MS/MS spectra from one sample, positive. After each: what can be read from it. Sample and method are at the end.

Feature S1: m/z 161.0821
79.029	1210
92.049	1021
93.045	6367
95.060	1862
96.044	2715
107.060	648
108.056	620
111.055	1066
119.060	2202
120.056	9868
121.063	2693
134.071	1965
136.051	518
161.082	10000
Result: Composition C8H9N4+; not identified further. Observed at 0.2 min.
Peak formulas, by exact mass: 79.029 = C4H3N2+ (loss of C4H6N2); 92.049 = C6H6N+ (loss of C2H3N3); 93.045 = C5H5N2+ (loss of C3H4N2); 95.060 = C5H7N2+ (loss of C3H2N2); 107.060 = C6H7N2+ (loss of C2H2N2); 108.056 = C5H6N3+ (loss of C3H3N); 119.060 = C7H7N2+ (loss of CH2N2); 120.056 = C6H6N3+ (loss of C2H3N); 121.063 = C6H7N3+•; 134.071 = C7H8N3+ (loss of HCN); 161.082 = C8H9N4+ (precursor)

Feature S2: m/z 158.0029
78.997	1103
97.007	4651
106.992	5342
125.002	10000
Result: Not annotated. Observed at 0.5 min.

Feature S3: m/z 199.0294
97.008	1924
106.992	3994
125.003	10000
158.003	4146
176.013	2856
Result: Unassigned. Observed at 0.6 min.

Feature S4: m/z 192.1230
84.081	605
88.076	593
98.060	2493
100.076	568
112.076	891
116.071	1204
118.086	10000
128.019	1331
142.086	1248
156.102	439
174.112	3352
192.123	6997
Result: C8H18NO4+; most likely C8H17NO4 as [M+H]+. No structure assigned. Observed at 0.6 min.
Peak formulas, by exact mass: 84.081 = C5H10N+; 88.076 = C4H10NO+; 98.060 = C5H8NO+ (loss of C3H10O3); 100.076 = C5H10NO+ (loss of C3H8O3); 112.076 = C6H10NO+ (loss of C2H8O3); 116.071 = C5H10NO2+ (loss of C3H8O2); 118.086 = C5H12NO2+ (loss of C3H6O2); 142.086 = C7H12NO2+ (loss of CH6O2); 156.102 = C8H14NO2+ (loss of 2 H2O); 174.112 = C8H16NO3+ (loss of H2O); 192.123 = C8H18NO4+ (precursor)

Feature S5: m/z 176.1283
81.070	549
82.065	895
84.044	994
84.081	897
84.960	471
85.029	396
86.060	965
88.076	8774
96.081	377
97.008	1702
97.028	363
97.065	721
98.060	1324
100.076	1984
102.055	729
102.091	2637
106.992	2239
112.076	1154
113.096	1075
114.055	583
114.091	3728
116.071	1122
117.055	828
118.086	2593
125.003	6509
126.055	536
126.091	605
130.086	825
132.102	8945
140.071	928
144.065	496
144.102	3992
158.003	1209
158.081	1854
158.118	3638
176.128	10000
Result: Composition C8H18NO3+; not identified further. Observed at 0.7 min.
Peak formulas, by exact mass: 81.070 = C6H9+ (loss of C2H9NO3); 82.065 = C5H8N+ (loss of C3H10O3); 84.044 = C4H6NO+ (loss of C4H12O2); 84.081 = C5H10N+ (loss of C3H8O3); 85.029 = C4H5O2+ (loss of C4H13NO); 86.060 = C4H8NO+ (loss of C4H10O2); 88.076 = C4H10NO+ (loss of C4H8O2); 96.081 = C6H10N+ (loss of C2H8O3); 97.065 = C6H9O+ (loss of C2H9NO2); 98.060 = C5H8NO+ (loss of C3H10O2); 100.076 = C5H10NO+ (loss of C3H8O2); 102.055 = C4H8NO2+ (loss of C4H10O); 102.091 = C5H12NO+ (loss of C3H6O2); 112.076 = C6H10NO+ (loss of C2H8O2); 113.096 = C7H13O+ (loss of CH5NO2); 114.055 = C5H8NO2+ (loss of C3H10O); 114.091 = C6H12NO+ (loss of C2H6O2); 116.071 = C5H10NO2+ (loss of C3H8O); 117.055 = C5H9O3+ (loss of C3H9N); 118.086 = C5H12NO2+ (loss of C3H6O); 126.091 = C7H12NO+ (loss of CH6O2); 130.086 = C6H12NO2+ (loss of C2H6O); 132.102 = C6H14NO2+ (loss of C2H4O); 144.102 = C7H14NO2+ (loss of CH4O); 158.118 = C8H16NO2+ (loss of H2O); 176.128 = C8H18NO3+ (precursor)

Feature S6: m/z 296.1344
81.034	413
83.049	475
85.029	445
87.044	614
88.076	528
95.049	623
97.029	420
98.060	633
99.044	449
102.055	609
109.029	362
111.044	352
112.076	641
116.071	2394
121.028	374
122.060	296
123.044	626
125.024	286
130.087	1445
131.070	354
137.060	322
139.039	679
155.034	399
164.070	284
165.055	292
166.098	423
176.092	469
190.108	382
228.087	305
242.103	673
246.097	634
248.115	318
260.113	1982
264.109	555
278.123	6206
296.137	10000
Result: Not annotated. Observed at 0.7 min.

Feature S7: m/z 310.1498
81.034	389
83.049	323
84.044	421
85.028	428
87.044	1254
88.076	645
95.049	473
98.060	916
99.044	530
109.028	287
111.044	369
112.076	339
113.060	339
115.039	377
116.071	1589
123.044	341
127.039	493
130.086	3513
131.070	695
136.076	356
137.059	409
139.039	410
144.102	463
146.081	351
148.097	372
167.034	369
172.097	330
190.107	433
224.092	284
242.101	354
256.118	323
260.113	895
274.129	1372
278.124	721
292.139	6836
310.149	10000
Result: C12H24NO8+; most likely C12H23NO8 as [M+H]+. No structure assigned. Observed at 0.8 min.
Peak formulas, by exact mass: 81.034 = C5H5O+; 83.049 = C5H7O+; 84.044 = C4H6NO+; 85.028 = C4H5O2+; 87.044 = C4H7O2+; 88.076 = C4H10NO+; 95.049 = C6H7O+; 98.060 = C5H8NO+; 99.044 = C5H7O2+; 109.028 = C6H5O2+; 111.044 = C6H7O2+; 112.076 = C6H10NO+; 113.060 = C6H9O2+; 115.039 = C5H7O3+; 116.071 = C5H10NO2+; 123.044 = C7H7O2+; 127.039 = C6H7O3+; 130.086 = C6H12NO2+; 131.070 = C6H11O3+; 136.076 = C8H10NO+; 137.059 = C8H9O2+; 139.039 = C7H7O3+; 144.102 = C7H14NO2+; 146.081 = C6H12NO3+; 148.097 = C6H14NO3+; 167.034 = C8H7O4+; 172.097 = C8H14NO3+; 190.107 = C8H16NO4+; 224.092 = C11H14NO4+ (loss of CH10O4); 256.118 = C12H18NO5+ (loss of 3 H2O); 260.113 = C11H18NO6+ (loss of CH6O2); 274.129 = C12H20NO6+ (loss of 2 H2O); 278.124 = C11H20NO7+ (loss of CH4O); 292.139 = C12H22NO7+ (loss of H2O); 310.149 = C12H24NO8+ (precursor)

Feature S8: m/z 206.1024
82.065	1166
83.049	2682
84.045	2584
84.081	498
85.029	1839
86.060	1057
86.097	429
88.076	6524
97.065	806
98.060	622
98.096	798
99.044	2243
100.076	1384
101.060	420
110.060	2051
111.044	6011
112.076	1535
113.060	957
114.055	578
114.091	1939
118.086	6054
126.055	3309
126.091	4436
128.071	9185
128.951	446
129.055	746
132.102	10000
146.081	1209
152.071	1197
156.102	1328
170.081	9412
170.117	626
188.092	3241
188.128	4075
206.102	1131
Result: C8H16NO5+; most likely C8H15NO5 as [M+H]+. No structure assigned. Observed at 0.8 min.
Peak formulas, by exact mass: 82.065 = C5H8N+; 83.049 = C5H7O+; 84.045 = C4H6NO+; 84.081 = C5H10N+; 85.029 = C4H5O2+; 86.060 = C4H8NO+; 86.097 = C5H12N+; 88.076 = C4H10NO+; 97.065 = C6H9O+; 98.060 = C5H8NO+; 98.096 = C6H12N+; 99.044 = C5H7O2+; 100.076 = C5H10NO+; 101.060 = C5H9O2+; 110.060 = C6H8NO+ (loss of C2H8O4); 111.044 = C6H7O2+ (loss of C2H9NO3); 112.076 = C6H10NO+ (loss of C2H6O4); 113.060 = C6H9O2+ (loss of C2H7NO3); 114.055 = C5H8NO2+ (loss of C3H8O3); 114.091 = C6H12NO+ (loss of C2H4O4); 118.086 = C5H12NO2+ (loss of C3H4O3); 126.055 = C6H8NO2+ (loss of C2H8O3); 126.091 = C7H12NO+ (loss of CH4O4); 128.071 = C6H10NO2+ (loss of C2H6O3); 129.055 = C6H9O3+ (loss of C2H7NO2); 132.102 = C6H14NO2+ (loss of C2H2O3); 146.081 = C6H12NO3+ (loss of C2H4O2); 152.071 = C8H10NO2+ (loss of 3 H2O); 170.081 = C8H12NO3+ (loss of 2 H2O); 188.092 = C8H14NO4+ (loss of H2O); 206.102 = C8H16NO5+ (precursor)

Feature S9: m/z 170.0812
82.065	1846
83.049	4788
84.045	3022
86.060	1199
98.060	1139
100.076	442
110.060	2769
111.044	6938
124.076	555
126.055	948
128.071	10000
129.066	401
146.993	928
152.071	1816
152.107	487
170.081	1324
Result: Composition C8H12NO3+; not identified further. Observed at 0.8 min.
Peak formulas, by exact mass: 82.065 = C5H8N+ (loss of C3H4O3); 83.049 = C5H7O+ (loss of C3H5NO2); 84.045 = C4H6NO+ (loss of C4H6O2); 86.060 = C4H8NO+ (loss of C4H4O2); 98.060 = C5H8NO+ (loss of C3H4O2); 100.076 = C5H10NO+ (loss of C3H2O2); 110.060 = C6H8NO+ (loss of C2H4O2); 111.044 = C6H7O2+ (loss of C2H5NO); 124.076 = C7H10NO+ (loss of CH2O2); 126.055 = C6H8NO2+ (loss of C2H4O); 128.071 = C6H10NO2+ (loss of C2H2O); 152.071 = C8H10NO2+ (loss of H2O); 170.081 = C8H12NO3+ (precursor)

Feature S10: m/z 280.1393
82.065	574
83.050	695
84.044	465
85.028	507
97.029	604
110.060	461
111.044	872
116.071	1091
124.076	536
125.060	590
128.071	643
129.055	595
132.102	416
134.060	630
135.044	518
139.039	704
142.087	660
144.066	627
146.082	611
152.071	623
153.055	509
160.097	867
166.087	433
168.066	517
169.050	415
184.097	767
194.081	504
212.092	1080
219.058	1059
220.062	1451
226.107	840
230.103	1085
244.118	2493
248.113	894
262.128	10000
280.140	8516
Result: Composition C11H22NO7+; not identified further. Observed at 0.8 min.
Peak formulas, by exact mass: 82.065 = C5H8N+; 83.050 = C5H7O+; 84.044 = C4H6NO+; 85.028 = C4H5O2+; 97.029 = C5H5O2+; 110.060 = C6H8NO+; 111.044 = C6H7O2+; 116.071 = C5H10NO2+; 124.076 = C7H10NO+; 125.060 = C7H9O2+; 128.071 = C6H10NO2+; 129.055 = C6H9O3+; 132.102 = C6H14NO2+; 134.060 = C8H8NO+; 135.044 = C8H7O2+; 139.039 = C7H7O3+; 142.087 = C7H12NO2+; 144.066 = C6H10NO3+; 146.082 = C6H12NO3+; 152.071 = C8H10NO2+; 153.055 = C8H9O3+; 160.097 = C7H14NO3+; 166.087 = C9H12NO2+; 168.066 = C8H10NO3+; 169.050 = C8H9O4+; 184.097 = C9H14NO3+ (loss of C2H8O4); 194.081 = C10H12NO3+ (loss of CH10O4); 212.092 = C10H14NO4+ (loss of CH8O3); 226.107 = C11H16NO4+ (loss of 3 H2O); 230.103 = C10H16NO5+ (loss of CH6O2); 244.118 = C11H18NO5+ (loss of 2 H2O); 248.113 = C10H18NO6+ (loss of CH4O); 262.128 = C11H20NO6+ (loss of H2O); 280.140 = C11H22NO7+ (precursor)

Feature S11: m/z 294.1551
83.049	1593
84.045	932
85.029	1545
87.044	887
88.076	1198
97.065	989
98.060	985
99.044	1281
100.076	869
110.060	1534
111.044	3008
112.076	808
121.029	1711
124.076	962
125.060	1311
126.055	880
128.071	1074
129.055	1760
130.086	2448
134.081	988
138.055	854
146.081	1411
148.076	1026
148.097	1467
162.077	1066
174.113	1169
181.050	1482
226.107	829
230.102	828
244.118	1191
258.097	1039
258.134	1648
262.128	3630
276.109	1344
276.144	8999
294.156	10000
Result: C12H24NO7+; most likely C12H23NO7 as [M+H]+. No structure assigned. Observed at 0.9 min.
Peak formulas, by exact mass: 83.049 = C5H7O+; 84.045 = C4H6NO+; 85.029 = C4H5O2+; 87.044 = C4H7O2+; 88.076 = C4H10NO+; 97.065 = C6H9O+; 98.060 = C5H8NO+; 99.044 = C5H7O2+; 100.076 = C5H10NO+; 110.060 = C6H8NO+; 111.044 = C6H7O2+; 112.076 = C6H10NO+; 121.029 = C7H5O2+; 124.076 = C7H10NO+; 125.060 = C7H9O2+; 126.055 = C6H8NO2+; 128.071 = C6H10NO2+; 129.055 = C6H9O3+; 130.086 = C6H12NO2+; 134.081 = C5H12NO3+; 138.055 = C7H8NO2+; 146.081 = C6H12NO3+; 148.076 = C9H10NO+; 148.097 = C6H14NO3+; 162.077 = C6H12NO4+; 174.113 = C8H16NO3+; 181.050 = C9H9O4+; 226.107 = C11H16NO4+ (loss of CH8O3); 230.102 = C10H16NO5+ (loss of C2H8O2); 244.118 = C11H18NO5+ (loss of CH6O2); 258.134 = C12H20NO5+ (loss of 2 H2O); 262.128 = C11H20NO6+ (loss of CH4O); 276.144 = C12H22NO6+ (loss of H2O); 294.156 = C12H24NO7+ (precursor)

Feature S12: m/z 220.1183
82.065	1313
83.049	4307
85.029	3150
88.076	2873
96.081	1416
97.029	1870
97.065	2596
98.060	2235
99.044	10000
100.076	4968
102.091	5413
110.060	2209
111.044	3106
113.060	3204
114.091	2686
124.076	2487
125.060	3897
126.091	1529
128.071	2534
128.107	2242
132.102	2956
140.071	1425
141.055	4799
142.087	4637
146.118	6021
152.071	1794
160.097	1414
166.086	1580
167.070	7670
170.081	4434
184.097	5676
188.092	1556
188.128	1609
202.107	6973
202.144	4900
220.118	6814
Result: C9H18NO5+; most likely C9H17NO5 as [M+H]+. No structure assigned. Observed at 0.9 min.
Peak formulas, by exact mass: 82.065 = C5H8N+; 83.049 = C5H7O+; 85.029 = C4H5O2+; 88.076 = C4H10NO+; 96.081 = C6H10N+; 97.029 = C5H5O2+; 97.065 = C6H9O+; 98.060 = C5H8NO+; 99.044 = C5H7O2+; 100.076 = C5H10NO+; 102.091 = C5H12NO+; 110.060 = C6H8NO+; 111.044 = C6H7O2+; 113.060 = C6H9O2+; 114.091 = C6H12NO+; 124.076 = C7H10NO+ (loss of C2H8O4); 125.060 = C7H9O2+ (loss of C2H9NO3); 126.091 = C7H12NO+ (loss of C2H6O4); 128.071 = C6H10NO2+ (loss of C3H8O3); 128.107 = C7H14NO+ (loss of C2H4O4); 132.102 = C6H14NO2+ (loss of C3H4O3); 140.071 = C7H10NO2+ (loss of C2H8O3); 141.055 = C7H9O3+ (loss of C2H9NO2); 142.087 = C7H12NO2+ (loss of C2H6O3); 146.118 = C7H16NO2+ (loss of C2H2O3); 152.071 = C8H10NO2+ (loss of CH8O3); 160.097 = C7H14NO3+ (loss of C2H4O2); 166.086 = C9H12NO2+ (loss of 3 H2O); 167.070 = C9H11O3+ (loss of 2 H2O + NH3); 170.081 = C8H12NO3+ (loss of CH6O2); 184.097 = C9H14NO3+ (loss of 2 H2O); 188.092 = C8H14NO4+ (loss of CH4O); 202.107 = C9H16NO4+ (loss of H2O); 220.118 = C9H18NO5+ (precursor)

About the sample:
Source given for the study: environmental samples
Acquired on: Q Exactive
Material: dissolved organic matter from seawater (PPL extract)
Extract: solid phase extraction (PPL), methanol
Method: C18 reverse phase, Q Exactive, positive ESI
Dataset: Lab ETNP 2017 and 2018
Accession: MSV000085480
